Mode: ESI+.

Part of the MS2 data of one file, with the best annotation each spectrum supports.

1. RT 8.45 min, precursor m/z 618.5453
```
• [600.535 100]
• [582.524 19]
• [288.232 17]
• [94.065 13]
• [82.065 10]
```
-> Ion C39H72NO4+, likely [M+H]+ of C39H71NO4; structure open. (p = 0.88).
Annotated peaks: 600.535: C39H70NO3+ (H2O lost); 582.524: C39H68NO2+ (2 H2O lost); 288.232: C19H30NO+; 94.065: C6H8N+; 82.065: C5H8N+

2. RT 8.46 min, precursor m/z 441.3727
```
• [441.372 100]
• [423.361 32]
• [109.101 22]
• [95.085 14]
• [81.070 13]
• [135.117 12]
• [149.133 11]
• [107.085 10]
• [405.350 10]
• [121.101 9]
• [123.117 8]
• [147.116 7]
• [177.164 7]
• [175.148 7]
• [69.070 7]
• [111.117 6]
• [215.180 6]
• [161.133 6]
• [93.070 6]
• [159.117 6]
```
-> Composition C30H49O2+; not identified further. Class: Prenol lipids. (p = 1.00).
Annotated peaks: 441.372: C30H49O2+ (precursor); 423.361: C30H47O+ (H2O lost); 215.180: C16H23+; 177.164: C13H21+; 175.148: C13H19+; 161.133: C12H17+; 159.117: C12H15+; 149.133: C11H17+; 147.116: C11H15+; 135.117: C10H15+; 123.117: C9H15+; 121.101: C9H13+; 111.117: C8H15+; 109.101: C8H13+; 107.085: C8H11+; 95.085: C7H11+; 93.070: C7H9+; 81.070: C6H9+; 69.070: C5H9+

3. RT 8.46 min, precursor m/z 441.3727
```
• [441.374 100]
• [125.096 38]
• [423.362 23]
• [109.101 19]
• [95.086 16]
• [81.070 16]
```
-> Composition C30H49O2+; not identified further. (p = 1.00).
Annotated peaks: 441.374: C30H49O2+ (precursor); 423.362: C30H47O+ (H2O lost); 125.096: C8H13O+; 109.101: C8H13+; 95.086: C7H11+; 81.070: C6H9+

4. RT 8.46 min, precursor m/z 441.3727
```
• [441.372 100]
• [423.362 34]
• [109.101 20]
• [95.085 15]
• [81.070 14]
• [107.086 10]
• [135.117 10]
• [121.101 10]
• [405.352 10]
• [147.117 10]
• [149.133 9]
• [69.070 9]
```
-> Composition C30H49O2+; not identified further. (p = 1.00).
Annotated peaks: 441.372: C30H49O2+ (precursor); 423.362: C30H47O+ (H2O lost); 405.352: C30H45+ (2 H2O lost); 149.133: C11H17+; 147.117: C11H15+; 135.117: C10H15+; 121.101: C9H13+; 109.101: C8H13+; 107.086: C8H11+; 95.085: C7H11+; 81.070: C6H9+; 69.070: C5H9+

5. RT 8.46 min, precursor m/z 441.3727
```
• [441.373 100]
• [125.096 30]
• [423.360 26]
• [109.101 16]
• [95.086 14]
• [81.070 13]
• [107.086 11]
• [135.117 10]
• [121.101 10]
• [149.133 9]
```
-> Composition C30H49O2+; not identified further. (p = 1.00).
Annotated peaks: 441.373: C30H49O2+ (precursor); 149.133: C11H17+; 135.117: C10H15+; 125.096: C8H13O+; 121.101: C9H13+; 109.101: C8H13+; 107.086: C8H11+; 95.086: C7H11+; 81.070: C6H9+

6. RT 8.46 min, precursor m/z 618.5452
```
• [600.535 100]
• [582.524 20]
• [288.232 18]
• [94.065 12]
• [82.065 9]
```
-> Ion C39H72NO4+, likely [M+H]+ of C39H71NO4; structure open. (p = 0.88).
Annotated peaks: 600.535: C39H70NO3+ (H2O lost); 582.524: C39H68NO2+ (2 H2O lost); 288.232: C19H30NO+; 94.065: C6H8N+; 82.065: C5H8N+

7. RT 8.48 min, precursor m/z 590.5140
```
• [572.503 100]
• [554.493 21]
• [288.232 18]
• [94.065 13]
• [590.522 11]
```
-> Ion C37H68NO4+, likely [M+H]+ of C37H67NO4; structure open. (p = 0.92).
Annotated peaks: 572.503: C37H66NO3+ (H2O lost); 554.493: C37H64NO2+ (2 H2O lost); 288.232: C19H30NO+; 94.065: C6H8N+

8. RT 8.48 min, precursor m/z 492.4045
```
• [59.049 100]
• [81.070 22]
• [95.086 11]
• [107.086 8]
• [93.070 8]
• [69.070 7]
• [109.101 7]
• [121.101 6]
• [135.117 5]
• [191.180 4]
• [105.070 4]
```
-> Composition C30H54NO4+; not identified further. (p = 0.97).
Annotated peaks: 191.180: C14H23+; 135.117: C10H15+; 121.101: C9H13+; 109.101: C8H13+; 107.086: C8H11+; 105.070: C8H9+; 95.086: C7H11+; 93.070: C7H9+; 81.070: C6H9+; 69.070: C5H9+; 59.049: C3H7O+

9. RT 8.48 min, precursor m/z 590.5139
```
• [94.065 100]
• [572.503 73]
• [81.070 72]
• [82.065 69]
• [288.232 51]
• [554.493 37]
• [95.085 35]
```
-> Composition C37H68NO4+; not identified further. (p = 1.00).
Annotated peaks: 572.503: C37H66NO3+ (H2O lost); 554.493: C37H64NO2+ (2 H2O lost); 288.232: C19H30NO+; 95.085: C7H11+; 94.065: C6H8N+; 82.065: C5H8N+; 81.070: C6H9+

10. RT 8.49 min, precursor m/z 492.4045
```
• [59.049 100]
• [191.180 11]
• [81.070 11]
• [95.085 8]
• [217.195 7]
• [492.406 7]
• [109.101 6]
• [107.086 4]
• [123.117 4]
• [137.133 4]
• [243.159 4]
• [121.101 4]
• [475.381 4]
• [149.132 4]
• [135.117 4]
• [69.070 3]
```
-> Composition C30H54NO4+; not identified further. (p = 0.97).
Annotated peaks: 492.406: C30H54NO4+ (precursor); 243.159: C13H23O4+; 217.195: C16H25+; 191.180: C14H23+; 137.133: C10H17+; 123.117: C9H15+; 109.101: C8H13+; 107.086: C8H11+; 95.085: C7H11+; 81.070: C6H9+; 59.049: C3H7O+

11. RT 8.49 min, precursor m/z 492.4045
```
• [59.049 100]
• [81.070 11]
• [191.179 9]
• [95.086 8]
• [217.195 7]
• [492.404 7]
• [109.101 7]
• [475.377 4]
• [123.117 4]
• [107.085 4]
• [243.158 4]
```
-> Composition C30H54NO4+; not identified further. (p = 0.97).
Annotated peaks: 492.404: C30H54NO4+ (precursor); 475.377: C30H51O4+ (NH3 lost); 243.158: C13H23O4+; 217.195: C16H25+; 191.179: C14H23+; 123.117: C9H15+; 109.101: C8H13+; 107.085: C8H11+; 95.086: C7H11+; 81.070: C6H9+; 59.049: C3H7O+

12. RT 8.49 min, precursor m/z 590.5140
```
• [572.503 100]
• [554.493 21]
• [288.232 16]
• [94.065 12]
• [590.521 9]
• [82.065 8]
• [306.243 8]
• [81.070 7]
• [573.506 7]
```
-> Composition C37H68NO4+; not identified further. (p = 1.00).
Annotated peaks: 590.521: C37H68NO4+ (precursor); 572.503: C37H66NO3+ (H2O lost); 554.493: C37H64NO2+ (2 H2O lost); 306.243: C19H32NO2+; 288.232: C19H30NO+; 94.065: C6H8N+; 82.065: C5H8N+; 81.070: C6H9+

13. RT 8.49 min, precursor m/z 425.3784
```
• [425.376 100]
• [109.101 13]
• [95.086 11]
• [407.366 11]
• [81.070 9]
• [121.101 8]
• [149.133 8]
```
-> Composition C30H49O+; not identified further. Class: Prenol lipids. (p = 1.00).
Annotated peaks: 425.376: C30H49O+ (precursor); 407.366: C30H47+ (H2O lost); 149.133: C11H17+; 121.101: C9H13+; 109.101: C8H13+; 95.086: C7H11+; 81.070: C6H9+

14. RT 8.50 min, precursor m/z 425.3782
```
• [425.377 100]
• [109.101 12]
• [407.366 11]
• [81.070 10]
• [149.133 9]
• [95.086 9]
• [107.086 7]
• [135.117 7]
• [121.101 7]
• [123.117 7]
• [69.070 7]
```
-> Composition C30H49O+; not identified further. Class: Prenol lipids. (p = 1.00).
Annotated peaks: 425.377: C30H49O+ (precursor); 407.366: C30H47+ (H2O lost); 149.133: C11H17+; 135.117: C10H15+; 123.117: C9H15+; 121.101: C9H13+; 109.101: C8H13+; 107.086: C8H11+; 95.086: C7H11+; 81.070: C6H9+; 69.070: C5H9+

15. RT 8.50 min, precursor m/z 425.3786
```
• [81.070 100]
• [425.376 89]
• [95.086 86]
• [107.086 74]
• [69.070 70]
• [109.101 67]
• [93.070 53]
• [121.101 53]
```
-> Composition C30H49O+; not identified further. Class: Prenol lipids. (p = 0.99).
Annotated peaks: 425.376: C30H49O+ (precursor); 121.101: C9H13+; 109.101: C8H13+; 107.086: C8H11+; 95.086: C7H11+; 93.070: C7H9+; 81.070: C6H9+; 69.070: C5H9+

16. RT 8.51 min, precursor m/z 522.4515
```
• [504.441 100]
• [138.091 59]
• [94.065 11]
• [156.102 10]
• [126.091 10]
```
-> Best ion formula, uncertain: C32H60NO4+. (p = 0.75).
Annotated peaks: 504.441: C32H58NO3+ (H2O lost); 156.102: C8H14NO2+; 138.091: C8H12NO+; 126.091: C7H12NO+; 94.065: C6H8N+

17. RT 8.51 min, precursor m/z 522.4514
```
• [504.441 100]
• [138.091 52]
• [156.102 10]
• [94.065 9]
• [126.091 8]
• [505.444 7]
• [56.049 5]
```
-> Best ion formula, uncertain: C32H60NO4+. (p = 0.75).
Annotated peaks: 504.441: C32H58NO3+ (H2O lost); 156.102: C8H14NO2+; 138.091: C8H12NO+; 126.091: C7H12NO+; 94.065: C6H8N+; 56.049: C3H6N+

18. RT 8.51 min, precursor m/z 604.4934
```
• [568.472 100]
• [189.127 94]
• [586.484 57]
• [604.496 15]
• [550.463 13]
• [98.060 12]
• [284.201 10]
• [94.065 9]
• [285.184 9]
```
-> Composition C37H66NO5+; not identified further. (p = 0.98).
Annotated peaks: 604.496: C37H66NO5+ (precursor); 586.484: C37H64NO4+ (H2O lost); 568.472: C37H62NO3+ (2 H2O lost); 550.463: C37H60NO2+ (3 H2O lost); 285.184: C19H25O2+; 284.201: C19H26NO+; 189.127: C13H17O+; 98.060: C5H8NO+; 94.065: C6H8N+

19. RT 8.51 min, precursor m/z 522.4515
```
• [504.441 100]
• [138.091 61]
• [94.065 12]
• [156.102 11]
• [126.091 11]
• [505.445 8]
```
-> Best ion formula, uncertain: C32H60NO4+. (p = 0.75).
Annotated peaks: 504.441: C32H58NO3+ (H2O lost); 156.102: C8H14NO2+; 138.091: C8H12NO+; 126.091: C7H12NO+; 94.065: C6H8N+

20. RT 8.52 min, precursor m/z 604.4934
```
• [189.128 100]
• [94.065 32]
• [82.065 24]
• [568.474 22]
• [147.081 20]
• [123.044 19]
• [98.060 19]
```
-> Composition C37H66NO5+; not identified further. (p = 0.93).
Annotated peaks: 568.474: C37H62NO3+ (2 H2O lost); 189.128: C13H17O+; 147.081: C10H11O+; 123.044: C7H7O2+; 98.060: C5H8NO+; 94.065: C6H8N+; 82.065: C5H8N+

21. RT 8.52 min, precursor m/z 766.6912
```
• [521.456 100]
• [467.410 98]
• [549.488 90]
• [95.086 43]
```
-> Ion C47H92NO6+, likely [M+NH4]+ of C47H88O6; structure open. Class: Glycerolipids. (p = 1.00).
Annotated peaks: 549.488: C35H65O4+; 521.456: C33H61O4+; 467.410: C29H55O4+; 95.086: C7H11+

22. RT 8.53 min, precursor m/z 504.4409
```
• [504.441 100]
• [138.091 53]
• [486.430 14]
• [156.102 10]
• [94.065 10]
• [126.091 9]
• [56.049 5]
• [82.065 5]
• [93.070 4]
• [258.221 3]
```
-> Best ion formula, uncertain: C32H58NO3+. (p = 0.67).
Annotated peaks: 504.441: C32H58NO3+ (precursor); 486.430: C32H56NO2+ (H2O lost); 258.221: C18H28N+; 156.102: C8H14NO2+; 138.091: C8H12NO+; 126.091: C7H12NO+; 94.065: C6H8N+; 93.070: C7H9+; 82.065: C5H8N+; 56.049: C3H6N+

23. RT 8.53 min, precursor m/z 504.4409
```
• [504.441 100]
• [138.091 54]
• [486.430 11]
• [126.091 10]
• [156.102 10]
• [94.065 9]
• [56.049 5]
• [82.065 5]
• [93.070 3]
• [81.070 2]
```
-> Best ion formula, uncertain: C32H58NO3+. (p = 0.67).
Annotated peaks: 504.441: C32H58NO3+ (precursor); 486.430: C32H56NO2+ (H2O lost); 156.102: C8H14NO2+; 138.091: C8H12NO+; 126.091: C7H12NO+; 94.065: C6H8N+; 93.070: C7H9+; 82.065: C5H8N+; 81.070: C6H9+; 56.049: C3H6N+

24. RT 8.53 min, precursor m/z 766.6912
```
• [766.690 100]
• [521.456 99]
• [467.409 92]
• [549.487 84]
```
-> Best ion formula, uncertain: C47H92NO6+.
Annotated peaks: 766.690: C47H92NO6+ (precursor); 549.487: C35H65O4+; 521.456: C33H61O4+; 467.409: C29H55O4+

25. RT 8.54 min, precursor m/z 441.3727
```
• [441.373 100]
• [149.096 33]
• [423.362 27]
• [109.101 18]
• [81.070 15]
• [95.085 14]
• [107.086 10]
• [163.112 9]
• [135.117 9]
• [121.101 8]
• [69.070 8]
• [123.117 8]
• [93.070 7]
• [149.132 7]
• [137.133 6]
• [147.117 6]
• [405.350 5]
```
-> Composition C30H49O2+; not identified further. (p = 1.00).
Annotated peaks: 441.373: C30H49O2+ (precursor); 423.362: C30H47O+ (H2O lost); 405.350: C30H45+ (2 H2O lost); 163.112: C11H15O+; 149.132: C11H17+; 149.096: C10H13O+; 147.117: C11H15+; 137.133: C10H17+; 135.117: C10H15+; 123.117: C9H15+; 121.101: C9H13+; 109.101: C8H13+; 107.086: C8H11+; 95.085: C7H11+; 93.070: C7H9+; 81.070: C6H9+; 69.070: C5H9+
